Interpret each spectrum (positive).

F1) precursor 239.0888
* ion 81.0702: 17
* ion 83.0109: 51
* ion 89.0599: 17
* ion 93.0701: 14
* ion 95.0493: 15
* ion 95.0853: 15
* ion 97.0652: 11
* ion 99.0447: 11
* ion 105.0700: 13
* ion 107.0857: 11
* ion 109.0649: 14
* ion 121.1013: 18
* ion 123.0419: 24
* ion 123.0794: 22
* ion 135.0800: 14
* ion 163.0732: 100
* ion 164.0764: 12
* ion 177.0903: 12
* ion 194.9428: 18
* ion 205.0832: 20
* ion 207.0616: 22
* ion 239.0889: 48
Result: Ion formula C10H16NaO5+; adduct and structure open. This ion alone may not settle the call. Eluted at 2.0 min.
Annotated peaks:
- 81.0702 C6H9+ (loss of C4H7NaO5)
- 83.0109 C2H4NaO2+ (loss of C8H12O3)
- 89.0599 C4H9O2+ (loss of C6H7NaO3)
- 93.0701 C7H9+ (loss of C3H7NaO5)
- 95.0493 C6H7O+ (loss of C4H9NaO4)
- 95.0853 C7H11+ (loss of C3H5NaO5)
- 97.0652 C6H9O+ (loss of C4H7NaO4)
- 99.0447 C5H7O2+ (loss of C5H9NaO3)
- 105.0700 C8H9+ (loss of C2H7NaO5)
- 107.0857 C8H11+ (loss of C2H5NaO5)
- 109.0649 C7H9O+ (loss of C3H7NaO4)
- 123.0419 C5H8NaO2+ (loss of C5H8O3)
- 135.0800 C9H11O+ (loss of CH5NaO4)
- 163.0732 C8H12NaO2+ (loss of C2H4O3)
- 239.0889 C10H16NaO5+ precursor

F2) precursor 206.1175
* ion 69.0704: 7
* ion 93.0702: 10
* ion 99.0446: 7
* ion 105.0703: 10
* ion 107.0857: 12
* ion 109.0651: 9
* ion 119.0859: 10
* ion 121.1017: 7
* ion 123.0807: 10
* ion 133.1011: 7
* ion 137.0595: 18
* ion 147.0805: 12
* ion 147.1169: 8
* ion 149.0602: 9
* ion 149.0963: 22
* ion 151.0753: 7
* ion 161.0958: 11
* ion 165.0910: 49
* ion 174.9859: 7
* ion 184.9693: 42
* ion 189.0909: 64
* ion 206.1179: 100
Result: Ion formula C12H16NO2+; adduct and structure open. Eluted at 2.1 min.
Annotated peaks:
- 69.0704 C5H9+ (loss of C7H7NO2)
- 93.0702 C7H9+ (loss of C5H7NO2)
- 99.0446 C5H7O2+ (loss of C7H9N)
- 105.0703 C8H9+ (loss of C4H7NO2)
- 107.0857 C8H11+ (loss of C4H5NO2)
- 109.0651 C7H9O+ (loss of C5H7NO)
- 119.0859 C9H11+ (loss of C3H5NO2)
- 123.0807 C8H11O+ (loss of C4H5NO)
- 137.0595 C8H9O2+ (loss of C4H7N)
- 147.0805 C10H11O+ (loss of C2H5NO)
- 149.0602 C9H9O2+ (loss of C3H7N)
- 149.0963 C10H13O+ (loss of C2H3NO)
- 151.0753 C9H11O2+ (loss of C3H5N)
- 161.0958 C11H13O+ (loss of CH3NO)
- 165.0910 C10H13O2+ (loss of C2H3N)
- 189.0909 C12H13O2+ (loss of NH3)
- 206.1179 C12H16NO2+ precursor

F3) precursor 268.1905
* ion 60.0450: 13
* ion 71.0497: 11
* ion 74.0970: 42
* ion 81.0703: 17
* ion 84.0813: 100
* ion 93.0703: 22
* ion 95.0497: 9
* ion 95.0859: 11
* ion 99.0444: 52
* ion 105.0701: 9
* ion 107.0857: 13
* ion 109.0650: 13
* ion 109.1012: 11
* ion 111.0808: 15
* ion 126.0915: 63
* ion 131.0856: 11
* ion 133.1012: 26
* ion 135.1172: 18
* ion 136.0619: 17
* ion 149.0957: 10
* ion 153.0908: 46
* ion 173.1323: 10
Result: Ion formula C15H26NO3+; adduct and structure open. Eluted at 2.3 min.
Annotated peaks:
- 60.0450 C2H6NO+
- 71.0497 C4H7O+ (loss of C11H19NO2)
- 74.0970 C4H12N+ (loss of C11H14O3)
- 81.0703 C6H9+ (loss of C9H17NO3)
- 84.0813 C5H10N+ (loss of C10H16O3)
- 93.0703 C7H9+ (loss of C8H17NO3)
- 95.0497 C6H7O+ (loss of C9H19NO2)
- 95.0859 C7H11+ (loss of C8H15NO3)
- 99.0444 C5H7O2+ (loss of C10H19NO)
- 105.0701 C8H9+ (loss of C7H17NO3)
- 107.0857 C8H11+ (loss of C7H15NO3)
- 109.0650 C7H9O+ (loss of C8H17NO2)
- 109.1012 C8H13+ (loss of C7H13NO3)
- 111.0808 C7H11O+ (loss of C8H15NO2)
- 126.0915 C7H12NO+ (loss of C8H14O2)
- 149.0957 C10H13O+ (loss of C5H13NO2)
- 153.0908 C9H13O2+ (loss of C6H13NO)

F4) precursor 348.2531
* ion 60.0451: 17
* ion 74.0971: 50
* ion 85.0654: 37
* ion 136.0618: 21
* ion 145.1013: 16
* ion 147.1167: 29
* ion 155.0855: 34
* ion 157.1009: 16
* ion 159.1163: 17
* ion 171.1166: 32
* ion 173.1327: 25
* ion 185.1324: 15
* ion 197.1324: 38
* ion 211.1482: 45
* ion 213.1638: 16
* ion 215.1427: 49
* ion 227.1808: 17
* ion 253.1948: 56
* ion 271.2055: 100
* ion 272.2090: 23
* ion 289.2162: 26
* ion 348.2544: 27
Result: Ion formula C21H34NO3+; adduct and structure open. Eluted at 1.9 min.
Annotated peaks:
- 60.0451 C2H6NO+
- 74.0971 C4H12N+
- 85.0654 C5H9O+
- 155.0855 C12H11+ (loss of C9H23NO3)
- 185.1324 C14H17+ (loss of C7H17NO3)
- 213.1638 C16H21+ (loss of C5H13NO3)
- 215.1427 C15H19O+ (loss of C6H15NO2)
- 253.1948 C19H25+ (loss of C2H9NO3)
- 271.2055 C19H27O+ (loss of C2H7NO2)
- 289.2162 C19H29O2+ (loss of C2H5NO)
- 348.2544 C21H34NO3+ precursor

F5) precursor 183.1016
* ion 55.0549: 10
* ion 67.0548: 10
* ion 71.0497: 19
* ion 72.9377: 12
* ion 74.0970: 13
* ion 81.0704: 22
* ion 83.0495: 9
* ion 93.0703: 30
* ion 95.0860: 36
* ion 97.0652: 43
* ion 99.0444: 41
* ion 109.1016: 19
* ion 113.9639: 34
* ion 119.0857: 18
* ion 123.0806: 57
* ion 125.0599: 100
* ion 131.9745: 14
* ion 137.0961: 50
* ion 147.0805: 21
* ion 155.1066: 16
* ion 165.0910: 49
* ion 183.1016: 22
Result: Ion formula C10H15O3+; adduct and structure open. Eluted at 1.9 min.
Annotated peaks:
- 55.0549 C4H7+ (loss of C6H8O3)
- 67.0548 C5H7+ (loss of C5H8O3)
- 71.0497 C4H7O+ (loss of C6H8O2)
- 81.0704 C6H9+ (loss of C4H6O3)
- 83.0495 C5H7O+ (loss of C5H8O2)
- 93.0703 C7H9+ (loss of C3H6O3)
- 95.0860 C7H11+ (loss of C3H4O3)
- 97.0652 C6H9O+ (loss of C4H6O2)
- 99.0444 C5H7O2+ (loss of C5H8O)
- 109.1016 C8H13+ (loss of C2H2O3)
- 119.0857 C9H11+ (loss of CH2O2 + H2O)
- 123.0806 C8H11O+ (loss of C2H4O2)
- 125.0599 C7H9O2+ (loss of C3H6O)
- 137.0961 C9H13O+ (loss of CH2O2)
- 147.0805 C10H11O+ (loss of 2 H2O)
- 155.1066 C9H15O2+ (loss of CO)
- 165.0910 C10H13O2+ (loss of H2O)
- 183.1016 C10H15O3+ precursor

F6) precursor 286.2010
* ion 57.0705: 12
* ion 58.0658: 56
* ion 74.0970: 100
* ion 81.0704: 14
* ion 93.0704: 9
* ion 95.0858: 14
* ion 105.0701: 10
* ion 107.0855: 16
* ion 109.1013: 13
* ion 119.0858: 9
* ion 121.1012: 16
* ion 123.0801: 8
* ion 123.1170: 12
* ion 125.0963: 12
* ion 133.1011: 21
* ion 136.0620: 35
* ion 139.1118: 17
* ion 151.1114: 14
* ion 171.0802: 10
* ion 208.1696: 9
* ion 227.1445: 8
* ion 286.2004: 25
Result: Ion formula C15H28NO4+; adduct and structure open. Eluted at 2.0 min.
Annotated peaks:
- 57.0705 C4H9+
- 58.0658 C3H8N+
- 74.0970 C4H12N+
- 81.0704 C6H9+
- 93.0704 C7H9+ (loss of C8H19NO4)
- 95.0858 C7H11+ (loss of C8H17NO4)
- 105.0701 C8H9+ (loss of C7H19NO4)
- 107.0855 C8H11+ (loss of C7H17NO4)
- 109.1013 C8H13+ (loss of C7H15NO4)
- 119.0858 C9H11+ (loss of C6H17NO4)
- 123.0801 C8H11O+ (loss of C7H17NO3)
- 125.0963 C8H13O+ (loss of C7H15NO3)
- 139.1118 C9H15O+ (loss of C6H13NO3)
- 151.1114 C10H15O+ (loss of C5H13NO3)
- 208.1696 C13H22NO+ (loss of C2H6O3)
- 286.2004 C15H28NO4+ precursor

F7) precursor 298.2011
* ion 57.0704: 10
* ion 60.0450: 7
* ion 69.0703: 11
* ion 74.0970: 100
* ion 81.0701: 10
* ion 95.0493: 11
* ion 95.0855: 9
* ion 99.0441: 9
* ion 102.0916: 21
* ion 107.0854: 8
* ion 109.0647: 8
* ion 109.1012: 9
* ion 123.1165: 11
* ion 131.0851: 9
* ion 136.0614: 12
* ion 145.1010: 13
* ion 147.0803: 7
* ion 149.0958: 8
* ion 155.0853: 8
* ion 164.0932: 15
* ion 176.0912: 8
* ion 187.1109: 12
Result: Ion formula C16H28NO4+; adduct and structure open. Eluted at 2.2 min.
Annotated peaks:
- 57.0704 C4H9+
- 69.0703 C5H9+
- 81.0701 C6H9+
- 95.0493 C6H7O+
- 95.0855 C7H11+
- 99.0441 C5H7O2+ (loss of C11H21NO2)
- 107.0854 C8H11+ (loss of C8H17NO4)
- 109.0647 C7H9O+ (loss of C9H19NO3)
- 109.1012 C8H13+ (loss of C8H15NO4)
- 147.0803 C10H11O+ (loss of C6H17NO3)
- 149.0958 C10H13O+ (loss of C6H15NO3)
- 155.0853 C12H11+ (loss of C4H17NO4)
- 176.0912 C7H14NO4+ (loss of C9H14)

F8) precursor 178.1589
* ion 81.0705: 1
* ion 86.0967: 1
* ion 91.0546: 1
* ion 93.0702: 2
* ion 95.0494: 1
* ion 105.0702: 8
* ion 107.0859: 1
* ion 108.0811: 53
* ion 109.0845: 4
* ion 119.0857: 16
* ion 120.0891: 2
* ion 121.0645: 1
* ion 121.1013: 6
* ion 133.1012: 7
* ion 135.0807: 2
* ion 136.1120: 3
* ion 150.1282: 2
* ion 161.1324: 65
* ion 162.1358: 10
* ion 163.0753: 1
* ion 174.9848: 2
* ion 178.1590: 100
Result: Ion formula C12H20N+; adduct and structure open. Eluted at 2.1 min.
Structure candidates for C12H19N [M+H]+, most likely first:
- CC1(C)C2CC=C(C3(N)CC3)C1C2, p=23%
- none of these, p=77%
Annotated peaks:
- 105.0702 C8H9+ (loss of C4H11N)
- 108.0811 C7H10N+ (loss of C5H10)
- 119.0857 C9H11+ (loss of C3H9N)
- 136.1120 C9H14N+ (loss of C3H6)
- 161.1324 C12H17+ (loss of NH3)
- 178.1590 C12H20N+ precursor

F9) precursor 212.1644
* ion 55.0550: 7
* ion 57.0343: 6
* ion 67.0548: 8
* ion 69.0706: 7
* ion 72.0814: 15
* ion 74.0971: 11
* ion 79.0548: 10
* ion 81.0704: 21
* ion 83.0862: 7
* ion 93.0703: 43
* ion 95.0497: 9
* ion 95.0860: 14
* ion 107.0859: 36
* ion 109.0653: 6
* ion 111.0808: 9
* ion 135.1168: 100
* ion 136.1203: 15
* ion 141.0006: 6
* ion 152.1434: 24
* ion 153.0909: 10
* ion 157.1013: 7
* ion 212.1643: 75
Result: Ion formula C12H22NO2+; adduct and structure open. Eluted at 2.4 min.
Annotated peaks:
- 55.0550 C4H7+ (loss of C8H15NO2)
- 57.0343 C3H5O+ (loss of C9H17NO)
- 67.0548 C5H7+ (loss of C7H15NO2)
- 69.0706 C5H9+ (loss of C7H13NO2)
- 72.0814 C4H10N+ (loss of C8H12O2)
- 74.0971 C4H12N+ (loss of C8H10O2)
- 79.0548 C6H7+ (loss of C6H15NO2)
- 81.0704 C6H9+ (loss of C6H13NO2)
- 83.0862 C6H11+ (loss of C6H11NO2)
- 93.0703 C7H9+ (loss of C5H13NO2)
- 95.0497 C6H7O+ (loss of C6H15NO)
- 95.0860 C7H11+ (loss of C5H11NO2)
- 107.0859 C8H11+ (loss of C4H11NO2)
- 109.0653 C7H9O+ (loss of C5H13NO)
- 111.0808 C7H11O+ (loss of C5H11NO)
- 152.1434 C10H18N+ (loss of C2H4O2)
- 153.0909 C9H13O2+ (loss of C3H9N)
- 212.1643 C12H22NO2+ precursor

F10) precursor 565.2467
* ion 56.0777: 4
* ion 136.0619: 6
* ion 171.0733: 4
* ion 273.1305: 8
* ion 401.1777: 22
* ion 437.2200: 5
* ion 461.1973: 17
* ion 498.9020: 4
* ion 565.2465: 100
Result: No annotation. Eluted at 2.4 min.

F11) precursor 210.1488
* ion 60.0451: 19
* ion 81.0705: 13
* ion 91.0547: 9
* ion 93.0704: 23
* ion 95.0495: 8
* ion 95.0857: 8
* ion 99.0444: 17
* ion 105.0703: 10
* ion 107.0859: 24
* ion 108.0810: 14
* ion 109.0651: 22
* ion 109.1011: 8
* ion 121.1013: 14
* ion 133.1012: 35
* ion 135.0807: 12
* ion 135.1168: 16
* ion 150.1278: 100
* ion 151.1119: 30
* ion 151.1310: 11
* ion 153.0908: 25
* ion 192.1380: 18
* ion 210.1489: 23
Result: Ion formula C12H20NO2+; adduct and structure open. Eluted at 2.2 min.
Annotated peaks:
- 60.0451 C2H6NO+ (loss of C10H14O)
- 81.0705 C6H9+ (loss of C6H11NO2)
- 91.0547 C7H7+ (loss of C5H13NO2)
- 93.0704 C7H9+ (loss of C5H11NO2)
- 95.0495 C6H7O+ (loss of C6H13NO)
- 95.0857 C7H11+ (loss of C5H9NO2)
- 99.0444 C5H7O2+ (loss of C7H13N)
- 105.0703 C8H9+ (loss of C4H11NO2)
- 107.0859 C8H11+ (loss of C4H9NO2)
- 108.0810 C7H10N+ (loss of C5H10O2)
- 109.0651 C7H9O+ (loss of C5H11NO)
- 109.1011 C8H13+ (loss of C4H7NO2)
- 135.0807 C9H11O+ (loss of C3H9NO)
- 150.1278 C10H16N+ (loss of C2H4O2)
- 151.1119 C10H15O+ (loss of C2H5NO)
- 153.0908 C9H13O2+ (loss of C3H7N)
- 192.1380 C12H18NO+ (loss of H2O)
- 210.1489 C12H20NO2+ precursor

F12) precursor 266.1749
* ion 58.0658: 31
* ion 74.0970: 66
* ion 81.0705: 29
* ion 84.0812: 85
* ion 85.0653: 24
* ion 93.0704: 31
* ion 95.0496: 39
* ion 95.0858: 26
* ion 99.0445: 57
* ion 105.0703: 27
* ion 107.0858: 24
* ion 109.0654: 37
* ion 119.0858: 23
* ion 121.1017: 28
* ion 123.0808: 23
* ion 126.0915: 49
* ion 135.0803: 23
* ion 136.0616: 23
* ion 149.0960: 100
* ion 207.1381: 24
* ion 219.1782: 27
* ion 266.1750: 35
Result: Ion formula C15H24NO3+; adduct and structure open. Eluted at 2.5 min.
Annotated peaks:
- 81.0705 C6H9+ (loss of C9H15NO3)
- 85.0653 C5H9O+ (loss of C10H15NO2)
- 93.0704 C7H9+ (loss of C8H15NO3)
- 95.0496 C6H7O+ (loss of C9H17NO2)
- 95.0858 C7H11+ (loss of C8H13NO3)
- 99.0445 C5H7O2+ (loss of C10H17NO)
- 105.0703 C8H9+ (loss of C7H15NO3)
- 107.0858 C8H11+ (loss of C7H13NO3)
- 109.0654 C7H9O+ (loss of C8H15NO2)
- 119.0858 C9H11+ (loss of C6H13NO3)
- 123.0808 C8H11O+ (loss of C7H13NO2)
- 135.0803 C9H11O+ (loss of C6H13NO2)
- 149.0960 C10H13O+ (loss of C5H11NO2)
- 207.1381 C13H19O2+ (loss of C2H5NO)
- 266.1750 C15H24NO3+ precursor

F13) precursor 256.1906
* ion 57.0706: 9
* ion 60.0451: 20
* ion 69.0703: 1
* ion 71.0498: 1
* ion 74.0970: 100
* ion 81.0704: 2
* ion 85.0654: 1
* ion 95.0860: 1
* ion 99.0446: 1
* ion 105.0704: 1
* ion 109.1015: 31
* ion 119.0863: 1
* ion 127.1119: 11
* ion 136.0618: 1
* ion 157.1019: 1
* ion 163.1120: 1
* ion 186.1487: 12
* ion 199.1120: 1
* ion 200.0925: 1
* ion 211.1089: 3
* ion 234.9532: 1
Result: Ion formula C14H26NO3+; adduct and structure open. Eluted at 2.4 min.
Annotated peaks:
- 57.0706 C4H9+ (loss of C10H17NO3)
- 60.0451 C2H6NO+ (loss of C12H20O2)
- 74.0970 C4H12N+ (loss of C10H14O3)
- 109.1015 C8H13+ (loss of C6H13NO3)
- 127.1119 C8H15O+ (loss of C6H11NO2)
- 186.1487 C10H20NO2+ (loss of C4H6O)

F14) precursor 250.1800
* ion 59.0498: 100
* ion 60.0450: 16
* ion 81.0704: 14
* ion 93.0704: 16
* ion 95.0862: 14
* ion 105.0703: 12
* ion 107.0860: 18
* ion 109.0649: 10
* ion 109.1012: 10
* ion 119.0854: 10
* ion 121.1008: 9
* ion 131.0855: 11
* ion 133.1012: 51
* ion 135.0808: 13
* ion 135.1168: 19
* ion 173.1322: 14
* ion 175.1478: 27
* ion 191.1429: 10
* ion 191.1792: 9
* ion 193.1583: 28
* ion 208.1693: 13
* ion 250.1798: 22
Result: Ion formula C15H24NO2+; adduct and structure open. Eluted at 2.5 min.
Annotated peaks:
- 59.0498 C3H7O+ (loss of C12H17NO)
- 60.0450 C2H6NO+ (loss of C13H18O)
- 81.0704 C6H9+ (loss of C9H15NO2)
- 93.0704 C7H9+ (loss of C8H15NO2)
- 95.0862 C7H11+ (loss of C8H13NO2)
- 105.0703 C8H9+ (loss of C7H15NO2)
- 107.0860 C8H11+ (loss of C7H13NO2)
- 109.0649 C7H9O+ (loss of C8H15NO)
- 109.1012 C8H13+ (loss of C7H11NO2)
- 119.0854 C9H11+ (loss of C6H13NO2)
- 135.0808 C9H11O+ (loss of C6H13NO)
- 175.1478 C13H19+ (loss of C2H5NO2)
- 191.1429 C13H19O+ (loss of C2H5NO)
- 191.1792 C14H23+ (loss of CHNO2)
- 193.1583 C13H21O+ (loss of C2H3NO)
- 208.1693 C13H22NO+ (loss of C2H2O)
- 250.1798 C15H24NO2+ precursor

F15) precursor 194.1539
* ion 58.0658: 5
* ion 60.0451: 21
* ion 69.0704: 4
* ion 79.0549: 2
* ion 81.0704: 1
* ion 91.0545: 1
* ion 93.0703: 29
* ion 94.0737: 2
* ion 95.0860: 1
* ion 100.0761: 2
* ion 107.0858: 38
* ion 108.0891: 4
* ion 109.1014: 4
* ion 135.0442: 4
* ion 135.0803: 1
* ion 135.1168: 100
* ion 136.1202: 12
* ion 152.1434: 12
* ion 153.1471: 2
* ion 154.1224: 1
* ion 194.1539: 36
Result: Ion formula C12H20NO+; adduct and structure open. Eluted at 2.2 min.
Annotated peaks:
- 58.0658 C3H8N+ (loss of C9H12O)
- 60.0451 C2H6NO+ (loss of C10H14)
- 93.0703 C7H9+ (loss of C5H11NO)
- 107.0858 C8H11+ (loss of C4H9NO)
- 109.1014 C8H13+ (loss of C4H7NO)
- 152.1434 C10H18N+ (loss of C2H2O)
- 194.1539 C12H20NO+ precursor

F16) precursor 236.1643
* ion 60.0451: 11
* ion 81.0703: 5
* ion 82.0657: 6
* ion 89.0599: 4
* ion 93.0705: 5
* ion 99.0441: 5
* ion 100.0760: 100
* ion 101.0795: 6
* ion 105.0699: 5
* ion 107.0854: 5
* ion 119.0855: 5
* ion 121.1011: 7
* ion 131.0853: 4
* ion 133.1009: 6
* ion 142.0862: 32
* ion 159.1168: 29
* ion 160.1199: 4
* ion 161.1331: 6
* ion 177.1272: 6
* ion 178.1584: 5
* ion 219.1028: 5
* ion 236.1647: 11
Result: Ion formula C14H22NO2+; adduct and structure open. Eluted at 2.3 min.
Annotated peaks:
- 60.0451 C2H6NO+ (loss of C12H16O)
- 81.0703 C6H9+ (loss of C8H13NO2)
- 82.0657 C5H8N+ (loss of C9H14O2)
- 93.0705 C7H9+ (loss of C7H13NO2)
- 99.0441 C5H7O2+ (loss of C9H15N)
- 100.0760 C5H10NO+ (loss of C9H12O)
- 105.0699 C8H9+ (loss of C6H13NO2)
- 107.0854 C8H11+ (loss of C6H11NO2)
- 119.0855 C9H11+ (loss of C5H11NO2)
- 142.0862 C7H12NO2+ (loss of C7H10)
- 161.1331 C12H17+ (loss of C2H5NO2)
- 177.1272 C12H17O+ (loss of C2H5NO)
- 178.1584 C12H20N+ (loss of C2H2O2)
- 236.1647 C14H22NO2+ precursor

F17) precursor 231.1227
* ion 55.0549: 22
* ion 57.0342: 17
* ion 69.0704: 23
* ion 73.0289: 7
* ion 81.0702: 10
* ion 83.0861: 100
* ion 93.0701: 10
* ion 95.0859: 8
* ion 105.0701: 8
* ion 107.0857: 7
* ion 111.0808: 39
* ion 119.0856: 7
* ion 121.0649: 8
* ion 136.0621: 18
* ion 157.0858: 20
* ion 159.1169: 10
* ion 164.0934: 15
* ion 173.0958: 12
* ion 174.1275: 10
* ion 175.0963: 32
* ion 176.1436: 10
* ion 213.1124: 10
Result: Ion C11H19O5+, likely [M+H]+ of C11H18O5; structure open. Eluted at 2.5 min.
Structure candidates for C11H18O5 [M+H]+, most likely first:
- 8-(oxiran-2-ylmethoxy)-8-oxooctanoic acid, O=C(O)CCCCCCC(=O)OCC1CO1, p=29%
- none of these, p=71%
Annotated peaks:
- 55.0549 C4H7+ (loss of C7H12O5)
- 57.0342 C3H5O+ (loss of C8H14O4)
- 69.0704 C5H9+ (loss of C6H10O5)
- 73.0289 C3H5O2+ (loss of C8H14O3)
- 81.0702 C6H9+ (loss of C5H10O5)
- 83.0861 C6H11+ (loss of C5H8O5)
- 93.0701 C7H9+ (loss of C4H10O5)
- 95.0859 C7H11+ (loss of C4H8O5)
- 105.0701 C8H9+ (loss of C3H10O5)
- 107.0857 C8H11+ (loss of C3H8O5)
- 111.0808 C7H11O+ (loss of C4H8O4)
- 119.0856 C9H11+ (loss of C2H8O5)
- 121.0649 C8H9O+ (loss of C3H10O4)
- 175.0963 C8H15O4+ (loss of C3H4O)
- 213.1124 C11H17O4+ (loss of H2O)

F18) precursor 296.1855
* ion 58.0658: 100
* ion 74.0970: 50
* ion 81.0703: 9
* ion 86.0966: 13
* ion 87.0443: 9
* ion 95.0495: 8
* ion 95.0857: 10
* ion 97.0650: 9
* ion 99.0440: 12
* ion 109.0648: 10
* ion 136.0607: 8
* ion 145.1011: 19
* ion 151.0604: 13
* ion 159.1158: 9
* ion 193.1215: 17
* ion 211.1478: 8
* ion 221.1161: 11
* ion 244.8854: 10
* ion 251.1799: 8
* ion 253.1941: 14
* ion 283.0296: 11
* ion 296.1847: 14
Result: Ion formula C16H26NO4+; adduct and structure open. Eluted at 1.9 min.
Annotated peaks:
- 81.0703 C6H9+
- 87.0443 C4H7O2+
- 95.0495 C6H7O+
- 95.0857 C7H11+
- 97.0650 C6H9O+ (loss of C10H17NO3)
- 99.0440 C5H7O2+ (loss of C11H19NO2)
- 109.0648 C7H9O+ (loss of C9H17NO3)
- 296.1847 C16H26NO4+ precursor

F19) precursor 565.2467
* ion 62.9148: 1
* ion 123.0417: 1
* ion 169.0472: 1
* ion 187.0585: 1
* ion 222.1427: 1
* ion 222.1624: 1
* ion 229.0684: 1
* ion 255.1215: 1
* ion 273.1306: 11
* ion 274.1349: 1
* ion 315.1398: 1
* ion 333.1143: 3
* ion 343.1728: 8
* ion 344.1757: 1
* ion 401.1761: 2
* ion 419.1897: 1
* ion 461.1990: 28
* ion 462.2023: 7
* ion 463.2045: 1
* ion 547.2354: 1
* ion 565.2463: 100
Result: No annotation. Eluted at 2.5 min.

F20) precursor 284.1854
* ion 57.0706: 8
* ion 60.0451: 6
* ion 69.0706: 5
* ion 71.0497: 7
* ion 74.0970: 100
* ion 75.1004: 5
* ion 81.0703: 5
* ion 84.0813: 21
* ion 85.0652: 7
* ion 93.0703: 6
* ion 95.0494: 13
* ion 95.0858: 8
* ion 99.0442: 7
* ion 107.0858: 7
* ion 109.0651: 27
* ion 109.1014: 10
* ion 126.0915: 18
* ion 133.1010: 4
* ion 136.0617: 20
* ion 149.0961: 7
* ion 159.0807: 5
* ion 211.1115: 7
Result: Ion formula C15H26NO4+; adduct and structure open. Eluted at 2.2 min.
Annotated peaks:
- 57.0706 C4H9+
- 69.0706 C5H9+
- 71.0497 C4H7O+
- 81.0703 C6H9+
- 85.0652 C5H9O+ (loss of C10H17NO3)
- 93.0703 C7H9+ (loss of C8H17NO4)
- 95.0494 C6H7O+ (loss of C9H19NO3)
- 95.0858 C7H11+ (loss of C8H15NO4)
- 99.0442 C5H7O2+ (loss of C10H19NO2)
- 107.0858 C8H11+ (loss of C7H15NO4)
- 109.0651 C7H9O+ (loss of C8H17NO3)
- 109.1014 C8H13+ (loss of C7H13NO4)
- 149.0961 C10H13O+ (loss of C5H13NO3)

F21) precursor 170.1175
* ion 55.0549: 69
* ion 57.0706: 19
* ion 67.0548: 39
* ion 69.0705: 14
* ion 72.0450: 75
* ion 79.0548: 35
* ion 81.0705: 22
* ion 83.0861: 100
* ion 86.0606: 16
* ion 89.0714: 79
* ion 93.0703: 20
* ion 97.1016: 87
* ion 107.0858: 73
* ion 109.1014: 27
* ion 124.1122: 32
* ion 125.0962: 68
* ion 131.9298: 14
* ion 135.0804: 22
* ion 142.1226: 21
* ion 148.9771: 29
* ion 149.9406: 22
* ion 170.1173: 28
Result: Ion formula C9H16NO2+; adduct and structure open. Eluted at 2.3 min.
Annotated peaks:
- 55.0549 C4H7+ (loss of C5H9NO2)
- 57.0706 C4H9+ (loss of C5H7NO2)
- 67.0548 C5H7+ (loss of C4H9NO2)
- 69.0705 C5H9+ (loss of C4H7NO2)
- 72.0450 C3H6NO+ (loss of C6H10O)
- 79.0548 C6H7+ (loss of C3H9NO2)
- 81.0705 C6H9+ (loss of C3H7NO2)
- 83.0861 C6H11+ (loss of C3H5NO2)
- 86.0606 C4H8NO+ (loss of C5H8O)
- 93.0703 C7H9+ (loss of C2H7NO2)
- 97.1016 C7H13+ (loss of C2H3NO2)
- 107.0858 C8H11+ (loss of CH5NO2)
- 109.1014 C8H13+ (loss of CH3NO2)
- 124.1122 C8H14N+ (loss of CH2O2)
- 125.0962 C8H13O+ (loss of CH3NO)
- 135.0804 C9H11O+ (loss of H2O + NH3)
- 142.1226 C8H16NO+ (loss of CO)
- 170.1173 C9H16NO2+ precursor

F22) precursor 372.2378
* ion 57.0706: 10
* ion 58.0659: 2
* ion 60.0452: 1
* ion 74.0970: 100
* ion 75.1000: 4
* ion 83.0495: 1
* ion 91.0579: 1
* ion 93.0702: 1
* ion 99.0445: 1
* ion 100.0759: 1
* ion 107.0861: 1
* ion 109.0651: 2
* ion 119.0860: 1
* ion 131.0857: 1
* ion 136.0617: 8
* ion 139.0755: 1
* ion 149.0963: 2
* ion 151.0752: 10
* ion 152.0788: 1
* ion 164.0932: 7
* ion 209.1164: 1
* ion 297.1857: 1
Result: Ion formula C19H34NO6+; adduct and structure open. Eluted at 2.3 min.
Annotated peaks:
- 57.0706 C4H9+
- 151.0752 C9H11O2+

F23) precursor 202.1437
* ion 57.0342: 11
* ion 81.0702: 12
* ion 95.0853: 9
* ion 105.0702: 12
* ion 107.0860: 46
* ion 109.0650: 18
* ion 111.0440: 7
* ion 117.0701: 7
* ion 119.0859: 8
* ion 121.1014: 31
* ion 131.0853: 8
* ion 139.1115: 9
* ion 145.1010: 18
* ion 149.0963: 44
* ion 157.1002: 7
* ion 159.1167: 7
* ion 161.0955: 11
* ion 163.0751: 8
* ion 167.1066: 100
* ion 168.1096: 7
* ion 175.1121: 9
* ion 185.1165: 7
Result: Ion C10H20NO3+, likely [M+NH4]+ of C10H16O3; structure open. Likely class: Lactones. Eluted at 2.5 min.
Structure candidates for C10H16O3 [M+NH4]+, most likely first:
- CC(=O)CCCCC1CCC(=O)O1 (in silico), p=17%
- CC(=O)CCC1CC(=O)OC1(C)C, p=3%
- 6,6-dimethyl-5-(2-oxopropyl)oxan-2-one, CC(=O)CC1CCC(=O)OC1(C)C, p=3%
- none of these, p=77%
Annotated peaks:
- 57.0342 C3H5O+ (loss of C7H15NO2)
- 81.0702 C6H9+ (loss of C4H11NO3)
- 95.0853 C7H11+ (loss of C3H9NO3)
- 105.0702 C8H9+ (loss of C2H11NO3)
- 107.0860 C8H11+ (loss of C2H9NO3)
- 109.0650 C7H9O+ (loss of C3H11NO2)
- 111.0440 C6H7O2+ (loss of C4H13NO)
- 117.0701 C9H9+ (loss of CH11NO3)
- 119.0859 C9H11+ (loss of CH9NO3)
- 139.1115 C9H15O+ (loss of CH5NO2)
- 149.0963 C10H13O+ (loss of 2 H2O + NH3)
- 167.1066 C10H15O2+ (loss of H2O + NH3)
- 185.1165 C10H17O3+ (loss of NH3)

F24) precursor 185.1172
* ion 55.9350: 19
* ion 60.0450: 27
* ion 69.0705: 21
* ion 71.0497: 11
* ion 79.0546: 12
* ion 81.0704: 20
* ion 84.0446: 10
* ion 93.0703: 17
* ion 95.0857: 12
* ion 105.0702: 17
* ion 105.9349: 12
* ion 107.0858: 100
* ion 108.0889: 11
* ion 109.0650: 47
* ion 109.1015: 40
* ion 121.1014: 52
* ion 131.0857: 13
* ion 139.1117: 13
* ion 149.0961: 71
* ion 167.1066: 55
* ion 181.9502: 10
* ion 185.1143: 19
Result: Ion formula C10H17O3+; adduct and structure open. Eluted at 2.5 min.
Annotated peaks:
- 69.0705 C5H9+ (loss of C5H8O3)
- 71.0497 C4H7O+ (loss of C6H10O2)
- 79.0546 C6H7+ (loss of C4H10O3)
- 81.0704 C6H9+ (loss of C4H8O3)
- 93.0703 C7H9+ (loss of C3H8O3)
- 95.0857 C7H11+ (loss of C3H6O3)
- 105.0702 C8H9+ (loss of C2H8O3)
- 107.0858 C8H11+ (loss of C2H6O3)
- 109.0650 C7H9O+ (loss of C3H8O2)
- 109.1015 C8H13+ (loss of C2H4O3)
- 139.1117 C9H15O+ (loss of CH2O2)
- 149.0961 C10H13O+ (loss of 2 H2O)
- 167.1066 C10H15O2+ (loss of H2O)

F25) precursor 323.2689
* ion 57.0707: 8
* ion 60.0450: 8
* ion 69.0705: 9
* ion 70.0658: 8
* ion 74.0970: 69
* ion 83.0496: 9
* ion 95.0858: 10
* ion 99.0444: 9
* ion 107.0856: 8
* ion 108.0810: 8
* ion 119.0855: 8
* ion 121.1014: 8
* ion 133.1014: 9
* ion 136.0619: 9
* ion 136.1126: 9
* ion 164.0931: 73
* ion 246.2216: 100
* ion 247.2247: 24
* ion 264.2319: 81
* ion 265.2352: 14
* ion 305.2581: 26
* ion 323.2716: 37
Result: Ion formula C19H35N2O2+; adduct and structure open. Eluted at 2.1 min.
Annotated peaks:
- 57.0707 C4H9+
- 60.0450 C2H6NO+
- 69.0705 C5H9+
- 70.0658 C4H8N+
- 74.0970 C4H12N+
- 83.0496 C5H7O+
- 95.0858 C7H11+
- 99.0444 C5H7O2+
- 107.0856 C8H11+
- 108.0810 C7H10N+
- 119.0855 C9H11+
- 136.1126 C9H14N+ (loss of C10H21NO2)
- 246.2216 C17H28N+ (loss of C2H7NO2)
- 264.2319 C17H30NO+ (loss of C2H5NO)
- 305.2581 C19H33N2O+ (loss of H2O)
- 323.2716 C19H35N2O2+ precursor

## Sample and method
Source given for the study: environmental samples
Acquired on: Q Exactive HF
Preparation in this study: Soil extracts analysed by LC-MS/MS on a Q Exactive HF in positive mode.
Material: forest soil
Method: positive mode LC-MS/MS, Q Exactive HF
Setting: forest
Project: Tuebingen Forest Soil Meta-Metabolome
